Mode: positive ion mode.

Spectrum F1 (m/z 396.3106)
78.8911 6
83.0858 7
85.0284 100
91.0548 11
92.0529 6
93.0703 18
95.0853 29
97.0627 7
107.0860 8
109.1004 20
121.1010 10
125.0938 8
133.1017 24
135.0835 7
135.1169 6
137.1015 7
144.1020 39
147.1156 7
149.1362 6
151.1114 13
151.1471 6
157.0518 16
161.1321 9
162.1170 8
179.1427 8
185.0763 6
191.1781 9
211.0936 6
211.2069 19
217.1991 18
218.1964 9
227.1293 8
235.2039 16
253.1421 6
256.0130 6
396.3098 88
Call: Likely formula C23H42NO4 ([M]+, ion C23H42NO4+). Class: Fatty Acyls. (p = 0.90). Retention 3.2 min.
Assigned peaks: 83.0858 C6H11+ | 85.0284 C4H5O2+ | 91.0548 C7H7+ | 93.0703 C7H9+ | 95.0853 C7H11+ | 107.0860 C8H11+ | 109.1004 C8H13+ | 121.1010 C9H13+ | 133.1017 C10H13+ | 135.1169 C10H15+ | 144.1020 C7H14NO2+ | 147.1156 C11H15+ | 151.1114 C10H15O+ | 151.1471 C11H19+ | 161.1321 C12H17+ | 179.1427 C12H19O+ | 191.1781 C14H23+ | 211.2069 C14H27O+ | 227.1293 C12H19O4+ | 235.2039 C16H27O+ | 253.1421 C14H21O4+ | 396.3098 C23H42NO4+ (precursor)

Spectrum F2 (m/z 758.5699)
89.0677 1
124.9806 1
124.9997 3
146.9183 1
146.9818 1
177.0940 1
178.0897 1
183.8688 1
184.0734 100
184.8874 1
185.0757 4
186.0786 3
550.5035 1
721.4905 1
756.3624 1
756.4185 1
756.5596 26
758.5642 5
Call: PC 34:2, C42H80NO8P, [M+H]+; phosphatidylcholine by its class-specific fragments. Retention 7.0 min.
Assigned peaks: 184.0734 C5H15NO4P+ | 758.5642 C42H81NO8P+ (precursor)

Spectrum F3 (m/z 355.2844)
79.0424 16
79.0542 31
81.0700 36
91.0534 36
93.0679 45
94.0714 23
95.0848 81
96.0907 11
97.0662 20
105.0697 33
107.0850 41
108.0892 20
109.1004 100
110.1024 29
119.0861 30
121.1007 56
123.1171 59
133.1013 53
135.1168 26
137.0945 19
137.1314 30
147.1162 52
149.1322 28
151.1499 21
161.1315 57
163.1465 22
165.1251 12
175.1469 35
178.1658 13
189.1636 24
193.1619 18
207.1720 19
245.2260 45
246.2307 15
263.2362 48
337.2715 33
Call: Likely formula C21H38O4 ([M+H]+, ion C21H39O4+). Class: Fatty Acyls. (p = 0.96). Retention 4.9 min.
Assigned peaks: 79.0542 C6H7+ | 81.0700 C6H9+ | 91.0534 C7H7+ | 95.0848 C7H11+ | 97.0662 C6H9O+ | 105.0697 C8H9+ | 107.0850 C8H11+ | 109.1004 C8H13+ | 119.0861 C9H11+ | 121.1007 C9H13+ | 123.1171 C9H15+ | 133.1013 C10H13+ | 135.1168 C10H15+ | 137.1314 C10H17+ | 147.1162 C11H15+ | 149.1322 C11H17+ | 161.1315 C12H17+ | 175.1469 C13H19+ | 189.1636 C14H21+ | 245.2260 C18H29+ | 263.2362 C18H31O+ | 337.2715 C21H37O3+

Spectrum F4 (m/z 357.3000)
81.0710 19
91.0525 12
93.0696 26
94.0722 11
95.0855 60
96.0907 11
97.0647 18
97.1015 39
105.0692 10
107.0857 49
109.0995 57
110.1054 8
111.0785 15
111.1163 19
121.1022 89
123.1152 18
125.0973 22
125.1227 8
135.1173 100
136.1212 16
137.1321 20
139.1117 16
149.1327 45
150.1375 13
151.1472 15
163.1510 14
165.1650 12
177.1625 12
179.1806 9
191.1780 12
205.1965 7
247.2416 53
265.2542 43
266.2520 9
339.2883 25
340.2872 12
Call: Lipid MG 18:1 (C21H40O4, [M+H]+), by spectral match. (monoacylglycerol). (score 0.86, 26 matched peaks). Retention 5.5 min.
Assigned peaks: 81.0710 C6H9+ | 93.0696 C7H9+ | 95.0855 C7H11+ | 97.0647 C6H9O+ | 97.1015 C7H13+ | 107.0857 C8H11+ | 111.1163 C8H15+ | 121.1022 C9H13+ | 125.0973 C8H13O+ | 135.1173 C10H15+ | 137.1321 C10H17+ | 139.1117 C9H15O+ | 149.1327 C11H17+ | 151.1472 C11H19+ | 165.1650 C12H21+ | 177.1625 C13H21+ | 191.1780 C14H23+ | 247.2416 C18H31+ | 265.2542 C18H33O+ | 339.2883 C21H39O3+

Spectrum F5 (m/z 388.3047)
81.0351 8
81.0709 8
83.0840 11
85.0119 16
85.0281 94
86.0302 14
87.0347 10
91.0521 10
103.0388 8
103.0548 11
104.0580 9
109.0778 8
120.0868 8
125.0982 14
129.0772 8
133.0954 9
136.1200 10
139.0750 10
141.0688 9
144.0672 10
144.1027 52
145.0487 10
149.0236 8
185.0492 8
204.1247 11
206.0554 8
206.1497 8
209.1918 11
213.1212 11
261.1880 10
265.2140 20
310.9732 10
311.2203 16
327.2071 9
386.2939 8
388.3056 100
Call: acylcarnitine; CAR 14:0;O; C21H41NO5; [M+H]+. Retention 2.8 min.
Assigned peaks: 81.0709 C6H9+ | 83.0840 C6H11+ | 85.0281 C4H5O2+ | 103.0388 C4H7O3+ | 103.0548 C8H7+ | 139.0750 C8H11O2+ | 141.0688 C11H9+ | 144.1027 C7H14NO2+ | 145.0487 C6H9O4+ | 204.1247 C9H18NO4+ | 209.1918 C14H25O+ | 311.2203 C18H31O4+ | 388.3056 C21H42NO5+ (precursor)

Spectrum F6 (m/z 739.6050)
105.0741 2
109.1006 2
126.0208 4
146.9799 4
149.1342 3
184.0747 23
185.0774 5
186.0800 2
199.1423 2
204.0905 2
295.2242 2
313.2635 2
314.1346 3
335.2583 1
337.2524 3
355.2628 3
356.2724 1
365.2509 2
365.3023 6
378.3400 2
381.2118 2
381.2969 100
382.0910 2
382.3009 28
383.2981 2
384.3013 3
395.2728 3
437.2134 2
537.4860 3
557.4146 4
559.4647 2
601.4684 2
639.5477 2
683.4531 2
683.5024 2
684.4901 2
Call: The ion is C42H84NaO8+. (p = 0.96). Retention 6.2 min.

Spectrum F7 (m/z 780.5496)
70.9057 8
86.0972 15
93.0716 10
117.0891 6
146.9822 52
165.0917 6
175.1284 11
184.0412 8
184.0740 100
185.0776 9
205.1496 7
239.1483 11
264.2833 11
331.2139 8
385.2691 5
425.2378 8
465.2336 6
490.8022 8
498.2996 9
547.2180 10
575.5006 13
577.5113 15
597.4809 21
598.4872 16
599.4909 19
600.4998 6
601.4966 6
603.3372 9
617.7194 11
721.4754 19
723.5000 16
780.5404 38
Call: The ion is C42H80NNaO8P+. Class: Glycerophospholipids. This ion alone may not settle the call. (p = 0.97). Retention 7.0 min.
Assigned peaks: 86.0972 C5H12N+ | 146.9822 C2H5NaO4P+ | 165.0917 C10H13O2+ | 721.4754 C39H71NaO8P+ | 723.5000 C39H73NaO8P+

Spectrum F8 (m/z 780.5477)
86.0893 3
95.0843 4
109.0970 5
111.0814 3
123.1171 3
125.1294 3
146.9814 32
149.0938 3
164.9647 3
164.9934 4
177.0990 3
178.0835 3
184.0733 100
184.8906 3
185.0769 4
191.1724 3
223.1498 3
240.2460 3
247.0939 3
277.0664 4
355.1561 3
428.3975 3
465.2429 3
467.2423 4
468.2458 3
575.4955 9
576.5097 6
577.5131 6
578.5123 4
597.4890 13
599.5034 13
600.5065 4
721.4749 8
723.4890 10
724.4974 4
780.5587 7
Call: [M+H]+ of PC 36:5, C44H78NO8P. (p = 0.90). Retention 6.4 min.
Assigned peaks: 184.0733 C5H15NO4P+ | 599.5034 C39H67O4+ | 721.4749 C41H70O8P+ | 724.4974 C40H71NO8P+ | 780.5587 C44H79NO8P+ (precursor)

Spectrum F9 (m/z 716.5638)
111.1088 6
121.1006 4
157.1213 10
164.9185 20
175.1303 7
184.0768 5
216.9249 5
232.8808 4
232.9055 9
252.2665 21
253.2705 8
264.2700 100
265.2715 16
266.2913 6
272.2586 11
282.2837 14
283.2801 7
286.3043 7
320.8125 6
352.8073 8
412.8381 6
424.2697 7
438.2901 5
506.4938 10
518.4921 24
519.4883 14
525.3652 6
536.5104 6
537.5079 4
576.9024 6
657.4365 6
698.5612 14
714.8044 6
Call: Likely formula C40H77NO9 ([M+H]+, ion C40H78NO9+). Class: Sphingolipids. (p = 0.95). Retention 7.4 min.
Assigned peaks: 121.1006 C9H13+ | 157.1213 C9H17O2+ | 184.0768 C12H10NO+ | 252.2665 C17H34N+ | 264.2700 C18H34N+ | 272.2586 C16H34NO2+ | 506.4938 C33H64NO2+ | 518.4921 C34H64NO2+ | 519.4883 C38H63+ | 537.5079 C38H65O+ | 698.5612 C40H76NO8+

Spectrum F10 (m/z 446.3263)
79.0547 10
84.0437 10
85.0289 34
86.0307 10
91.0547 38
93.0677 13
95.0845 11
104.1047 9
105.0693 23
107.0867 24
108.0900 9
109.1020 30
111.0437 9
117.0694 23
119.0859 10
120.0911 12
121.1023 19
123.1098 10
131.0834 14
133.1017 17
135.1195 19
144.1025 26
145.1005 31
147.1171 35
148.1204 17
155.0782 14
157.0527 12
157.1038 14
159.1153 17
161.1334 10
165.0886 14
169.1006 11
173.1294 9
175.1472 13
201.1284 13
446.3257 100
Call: The ion is C27H44NO4+. (p = 0.96). Retention 3.4 min.
Assigned peaks: 79.0547 C6H7+ | 84.0437 C4H6NO+ | 85.0289 C4H5O2+ | 91.0547 C7H7+ | 95.0845 C7H11+ | 105.0693 C8H9+ | 107.0867 C8H11+ | 109.1020 C8H13+ | 111.0437 C6H7O2+ | 117.0694 C9H9+ | 119.0859 C9H11+ | 121.1023 C9H13+ | 133.1017 C10H13+ | 144.1025 C7H14NO2+ | 145.1005 C11H13+ | 147.1171 C11H15+ | 159.1153 C12H15+ | 161.1334 C12H17+ | 169.1006 C13H13+ | 175.1472 C13H19+ | 201.1284 C14H17O+ | 446.3257 C27H44NO4+ (precursor)

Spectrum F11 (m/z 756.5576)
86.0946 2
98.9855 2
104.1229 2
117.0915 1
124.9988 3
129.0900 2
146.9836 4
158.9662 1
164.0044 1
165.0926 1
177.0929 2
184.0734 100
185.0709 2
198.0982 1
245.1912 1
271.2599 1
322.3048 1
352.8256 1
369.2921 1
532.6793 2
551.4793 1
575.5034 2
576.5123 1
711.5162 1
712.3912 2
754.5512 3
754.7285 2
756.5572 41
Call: Likely formula C42H78NO8P ([M+H]+, ion C42H79NO8P+). Class: Glycerophospholipids. (p = 0.95). Retention 7.0 min.
Assigned peaks: 146.9836 C4H4O4P+ | 184.0734 C5H15NO4P+ | 756.5572 C42H79NO8P+ (precursor)

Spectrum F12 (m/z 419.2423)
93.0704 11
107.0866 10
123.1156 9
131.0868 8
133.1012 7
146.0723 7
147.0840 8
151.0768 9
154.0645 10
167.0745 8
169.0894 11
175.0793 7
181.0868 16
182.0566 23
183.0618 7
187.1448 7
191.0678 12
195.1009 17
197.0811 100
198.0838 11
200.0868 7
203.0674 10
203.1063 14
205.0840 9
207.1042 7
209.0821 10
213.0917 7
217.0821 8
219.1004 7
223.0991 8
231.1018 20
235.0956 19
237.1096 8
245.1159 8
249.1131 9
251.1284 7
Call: The ion is C24H35O6+. Class: Prenol lipids. (p = 0.99). Retention 4.1 min.
Assigned peaks: 93.0704 C7H9+ | 107.0866 C8H11+ | 123.1156 C9H15+ | 131.0868 C10H11+ | 133.1012 C10H13+ | 151.0768 C9H11O2+ | 181.0868 C10H13O3+ | 195.1009 C11H15O3+ | 197.0811 C10H13O4+ | 203.1063 C13H15O2+ | 205.0840 C12H13O3+ | 209.0821 C11H13O4+ | 213.0917 C14H13O2+ | 219.1004 C13H15O3+ | 231.1018 C14H15O3+ | 235.0956 C13H15O4+ | 245.1159 C15H17O3+ | 249.1131 C14H17O4+ | 251.1284 C14H19O4+

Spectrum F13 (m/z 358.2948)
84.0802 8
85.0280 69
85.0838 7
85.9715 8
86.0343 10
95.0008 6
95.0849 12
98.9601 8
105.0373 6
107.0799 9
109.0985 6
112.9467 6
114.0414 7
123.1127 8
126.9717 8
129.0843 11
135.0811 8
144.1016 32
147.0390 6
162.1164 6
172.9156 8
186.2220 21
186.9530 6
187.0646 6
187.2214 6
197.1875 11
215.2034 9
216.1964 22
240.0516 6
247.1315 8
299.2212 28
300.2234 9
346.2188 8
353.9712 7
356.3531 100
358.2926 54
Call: CAR 13:0, C20H39NO4, [M+H]+; acylcarnitine by its class-specific fragments. Retention 3.0 min.
Assigned peaks: 84.0802 C5H10N+ | 85.0280 C4H5O2+ | 95.0849 C7H11+ | 135.0811 C9H11O+ | 144.1016 C7H14NO2+ | 186.2220 C12H28N+ | 216.1964 C12H26NO2+ | 299.2212 C17H31O4+ | 358.2926 C20H40NO4+ (precursor)

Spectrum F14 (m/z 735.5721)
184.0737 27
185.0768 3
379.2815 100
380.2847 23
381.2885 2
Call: The ion is C42H80NaO8+. Class: Glycerolipids. (p = 0.95). Retention 5.5 min.

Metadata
Sample origin: Mus musculus
Mass spectrometer: impact
Sample: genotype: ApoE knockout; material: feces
Project: ApoE-Knockout Mice Hypoxia Antibiotics
Tags: Fecal, Mouse, Hypoxia
